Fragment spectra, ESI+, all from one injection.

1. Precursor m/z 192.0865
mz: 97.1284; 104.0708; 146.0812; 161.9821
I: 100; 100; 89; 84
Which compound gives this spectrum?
Composition C7H14NO5+; not identified further. Class: Carboxylic acids and derivatives. Confidence 0.97. Observed at 15.2 min. Energy setting: 50.
Assigned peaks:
- 146.0812 C6H12NO3+ loss of CH2O2
- 104.0708 C4H10NO2+ loss of C3H4O3
Candidates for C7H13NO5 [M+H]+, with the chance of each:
- n-propyl-tartramic acid, CCCNC(=O)C(O)C(O)C(=O)O (0.10)
- other (0.90)

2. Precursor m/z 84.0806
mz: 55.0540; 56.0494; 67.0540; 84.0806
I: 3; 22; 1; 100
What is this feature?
Composition C5H10N+; not identified further. Possibly formed in the source. Confidence 1.00. Observed at 15.2 min. Energy setting: 50.
Assigned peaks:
- 84.0806 C5H10N+ precursor
- 67.0540 C5H7+ loss of NH3
- 56.0494 C3H6N+ loss of C2H4
- 55.0540 C4H7+ loss of CH3N

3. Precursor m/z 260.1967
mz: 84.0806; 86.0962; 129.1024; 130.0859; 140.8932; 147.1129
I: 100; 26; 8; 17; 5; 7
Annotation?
C12H25N3O3, seen as [M+H]+. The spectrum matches H-Lys-Leu-OH, CC(C)CC(NC(=O)C(N)CCCCN)C(=O)O (MSI level 2). Alternative with the same formula: Lysyl-Isoleucine (CCC(C)C(NC(=O)C(N)CCCCN)C(=O)O). (Organic acids and derivatives / Carboxylic acids and derivatives). Observed at 15.2 min. Energy setting: 50.
Assigned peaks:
- 147.1129 C6H15N2O2+
- 130.0859 C6H12NO2+
- 129.1024 C6H13N2O+
- 86.0962 C5H12N+
- 84.0806 C5H10N+

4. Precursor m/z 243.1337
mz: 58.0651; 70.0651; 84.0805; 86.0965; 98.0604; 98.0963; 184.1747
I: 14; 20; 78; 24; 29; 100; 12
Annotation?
Composition C11H19N2O4+; not identified further. Confidence 0.99. Observed at 15.2 min. Energy setting: 50.
Assigned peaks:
- 98.0963 C6H12N+
- 98.0604 C5H8NO+
- 86.0965 C5H12N+
- 84.0805 C5H10N+
- 70.0651 C4H8N+
- 58.0651 C3H8N+

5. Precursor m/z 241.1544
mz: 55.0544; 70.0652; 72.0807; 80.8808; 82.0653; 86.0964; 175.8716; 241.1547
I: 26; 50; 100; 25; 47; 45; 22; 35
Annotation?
Composition C12H21N2O3+; not identified further. Class: Carboxylic acids and derivatives. Confidence 1.00. Observed at 15.2 min. Energy setting: 50.
Assigned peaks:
- 241.1547 C12H21N2O3+ precursor
- 86.0964 C5H12N+
- 82.0653 C5H8N+
- 72.0807 C4H10N+
- 70.0652 C4H8N+
- 55.0544 C4H7+

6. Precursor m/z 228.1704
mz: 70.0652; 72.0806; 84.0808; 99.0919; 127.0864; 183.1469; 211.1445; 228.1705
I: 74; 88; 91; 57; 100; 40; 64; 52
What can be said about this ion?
Composition C11H22N3O2+; not identified further. Confidence 0.97. Observed at 15.2 min. Energy setting: 50.
Assigned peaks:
- 228.1705 C11H22N3O2+ precursor
- 211.1445 C11H19N2O2+ loss of NH3
- 127.0864 C6H11N2O+
- 99.0919 C5H11N2+
- 84.0808 C5H10N+
- 72.0806 C4H10N+
- 70.0652 C4H8N+

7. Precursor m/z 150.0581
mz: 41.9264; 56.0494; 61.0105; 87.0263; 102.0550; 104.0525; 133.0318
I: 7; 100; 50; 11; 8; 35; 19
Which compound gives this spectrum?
Putatively Methionine (C5H11NO2S, [M+H]+): CSCCC(N)C(=O)O No standard was run, so an isomer is possible. Belongs to Organic acids and derivatives > Carboxylic acids and derivatives. Observed at 15.2 min. Energy setting: 50.
Assigned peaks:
- 133.0318 C5H9O2S+ loss of NH3
- 104.0525 C4H10NS+ loss of CH2O2
- 102.0550 C4H8NO2+ loss of CH4S
- 87.0263 C4H7S+ loss of CH5NO2
- 61.0105 C2H5S+ loss of C3H7NO2
- 56.0494 C3H6N+ loss of C2H6O2S

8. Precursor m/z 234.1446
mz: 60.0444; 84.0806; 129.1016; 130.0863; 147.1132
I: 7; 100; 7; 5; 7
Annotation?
Ion C9H20N3O4+, likely [M+H]+ of C9H19N3O4; structure open. Class: Carboxylic acids and derivatives. Confidence 1.00. Observed at 15.2 min. Energy setting: 50.
Assigned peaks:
- 147.1132 C6H15N2O2+ loss of C3H5NO2
- 130.0863 C6H12NO2+
- 129.1016 C6H13N2O+
- 84.0806 C5H10N+
- 60.0444 C2H6NO+
Candidates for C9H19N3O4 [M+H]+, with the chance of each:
- Seryl-lysine, NCCCCC(NC(=O)C(N)CO)C(=O)O (0.33)
- Lysyl-serine, NCCCCC(N)C(=O)NC(CO)C(=O)O (0.05)
- other (0.62)

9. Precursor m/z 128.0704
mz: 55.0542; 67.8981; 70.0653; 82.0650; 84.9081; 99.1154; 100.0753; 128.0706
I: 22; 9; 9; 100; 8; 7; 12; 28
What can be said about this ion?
Composition C6H10NO2+; not identified further. Possibly formed in the source. Confidence 1.00. Observed at 15.2 min. Energy setting: 50.
Assigned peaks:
- 128.0706 C6H10NO2+ precursor
- 100.0753 C5H10NO+ loss of CO
- 82.0650 C5H8N+ loss of CH2O2
- 70.0653 C4H8N+ loss of C2H2O2
- 55.0542 C4H7+ loss of C2H3NO2

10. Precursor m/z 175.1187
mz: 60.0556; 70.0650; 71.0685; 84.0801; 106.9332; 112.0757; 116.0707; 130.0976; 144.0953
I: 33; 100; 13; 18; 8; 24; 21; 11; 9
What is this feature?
Composition C6H15N4O2+; not identified further. Class: Carboxylic acids and derivatives. Possibly formed in the source. Confidence 1.00. Observed at 15.2 min. Energy setting: 50.
Assigned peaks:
- 130.0976 C5H12N3O+ loss of CH3NO
- 116.0707 C5H10NO2+ loss of CH5N3
- 84.0801 C5H10N+ loss of CH5N3O2
- 70.0650 C4H8N+

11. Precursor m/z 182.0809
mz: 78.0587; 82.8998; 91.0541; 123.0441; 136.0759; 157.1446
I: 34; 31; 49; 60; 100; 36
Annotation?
Ion C9H12NO3+, likely [M+H]+ of C9H11NO3; structure open. Confidence 0.97. Observed at 15.2 min. Energy setting: 50.
Assigned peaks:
- 136.0759 C8H10NO+ loss of CH2O2
- 123.0441 C7H7O2+ loss of C2H5NO
- 91.0541 C7H7+ loss of C2H5NO3
Candidates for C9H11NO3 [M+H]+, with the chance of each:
- Tyrosine, NC(Cc1ccc(O)cc1)C(=O)O (0.30)
- 3-Hydroxyphenylalanine, NC(Cc1cccc(O)c1)C(=O)O (0.09)
- other (0.61)

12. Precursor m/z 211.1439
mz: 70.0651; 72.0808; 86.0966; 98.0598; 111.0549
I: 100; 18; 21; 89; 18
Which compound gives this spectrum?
Composition C11H19N2O2+; not identified further. Class: Carboxylic acids and derivatives. Confidence 1.00. Observed at 15.2 min. Energy setting: 50.
Assigned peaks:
- 111.0549 C5H7N2O+
- 98.0598 C5H8NO+
- 86.0966 C5H12N+
- 72.0808 C4H10N+
- 70.0651 C4H8N+

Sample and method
Source: Escherichia coli
MS platform: Thermo Orbitrap Exploris 240
Sample: time: 0 h; material: culture supernatant; strain: clinical isolate; dose: 4x MIC
Data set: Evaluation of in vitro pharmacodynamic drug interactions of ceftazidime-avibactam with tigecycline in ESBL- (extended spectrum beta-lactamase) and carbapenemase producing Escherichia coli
